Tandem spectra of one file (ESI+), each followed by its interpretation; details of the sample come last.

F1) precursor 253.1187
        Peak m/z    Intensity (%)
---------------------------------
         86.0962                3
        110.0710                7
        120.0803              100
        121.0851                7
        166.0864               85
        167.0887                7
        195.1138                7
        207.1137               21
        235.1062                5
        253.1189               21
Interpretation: C12H16N2O4, [M+H]+: Ser-phe or an isomer (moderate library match). NC(CO)C(=O)NC(Cc1ccccc1)C(=O)O. tR 0.7 min.
Peak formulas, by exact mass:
  253.1189: C12H17N2O4+ precursor
  235.1062: C12H15N2O3+
  207.1137: C11H15N2O2+
  166.0864: C9H12NO2+
  120.0803: C8H10N+
  86.0962: C5H12N+

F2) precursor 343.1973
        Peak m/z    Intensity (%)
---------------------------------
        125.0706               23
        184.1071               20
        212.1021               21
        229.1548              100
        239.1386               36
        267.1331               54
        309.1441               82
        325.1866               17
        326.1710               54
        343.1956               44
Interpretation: Tentative composition C15H27N4O5+. Confidence 0.77. tR 0.8 min.
Peak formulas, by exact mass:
  343.1956: C15H27N4O5+ precursor
  326.1710: C15H24N3O5+
  325.1866: C15H25N4O4+
  267.1331: C13H19N2O4+
  239.1386: C12H19N2O3+
  229.1548: C11H21N2O3+
  212.1021: C9H14N3O3+
  184.1071: C8H14N3O2+
  125.0706: C6H9N2O+

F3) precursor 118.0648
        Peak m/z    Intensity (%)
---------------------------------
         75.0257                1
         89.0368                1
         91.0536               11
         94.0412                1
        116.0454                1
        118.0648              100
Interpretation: Composition C8H8N+; not identified further. Confidence 1.00. tR 0.8 min.
Peak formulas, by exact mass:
  118.0648: C8H8N+ precursor
  91.0536: C7H7+

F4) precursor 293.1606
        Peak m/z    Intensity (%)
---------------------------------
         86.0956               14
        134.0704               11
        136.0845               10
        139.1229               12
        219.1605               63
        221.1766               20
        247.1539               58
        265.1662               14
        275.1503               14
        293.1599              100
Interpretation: Composition C14H21N4O3+; not identified further. Class: Carboxylic acids and derivatives. Confidence 0.99. tR 0.9 min.
Peak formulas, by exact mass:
  293.1599: C14H21N4O3+ precursor
  275.1503: C14H19N4O2+
  265.1662: C13H21N4O2+
  247.1539: C13H19N4O+
  221.1766: C12H21N4+
  219.1605: C12H19N4+
  139.1229: C8H15N2+
  134.0704: C7H8N3+
  86.0956: C5H12N+
Candidates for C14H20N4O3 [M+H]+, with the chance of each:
  CC(C)CC1NC=CN(C(Cc2cnc[nH]2)C(=O)O)C1=O (in silico) 0.10
  something else 0.90

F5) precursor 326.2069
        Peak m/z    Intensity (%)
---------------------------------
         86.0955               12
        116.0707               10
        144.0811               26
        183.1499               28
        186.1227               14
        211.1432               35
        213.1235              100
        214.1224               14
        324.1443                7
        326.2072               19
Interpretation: C16H28N3O4+; most likely C16H27N3O4 as [M+H]+. No structure assigned. Class: Polypeptides. Confidence 0.92. tR 0.9 min.
Peak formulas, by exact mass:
  326.2072: C16H28N3O4+ precursor
  214.1224: C14H16NO+
  213.1235: C10H17N2O3+
  211.1432: C11H19N2O2+
  186.1227: C8H16N3O2+
  183.1499: C10H19N2O+
  144.0811: C10H10N+
  116.0707: C5H10NO2+
  86.0955: C5H12N+
Candidates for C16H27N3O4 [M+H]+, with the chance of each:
  Ile-Pro-Pro, CCC(C)C(N)C(=O)N1CCCC1C(=O)N1CCCC1C(=O)O 0.47
  Leu-Pro-Pro, CC(C)CC(N)C(=O)N1CCCC1C(=O)N1CCCC1C(=O)O 0.32
  something else 0.21

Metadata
Study organism: Homo sapiens
MS platform: maXis
Method: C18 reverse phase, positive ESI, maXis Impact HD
Strain: Bacteroides fragilis CL07T00C01
Material: culture supernatant
Setting: anaerobic
Extract: SPE, 100% methanol elution
Medium: tryptic soy broth
Title: HMP cultures full set
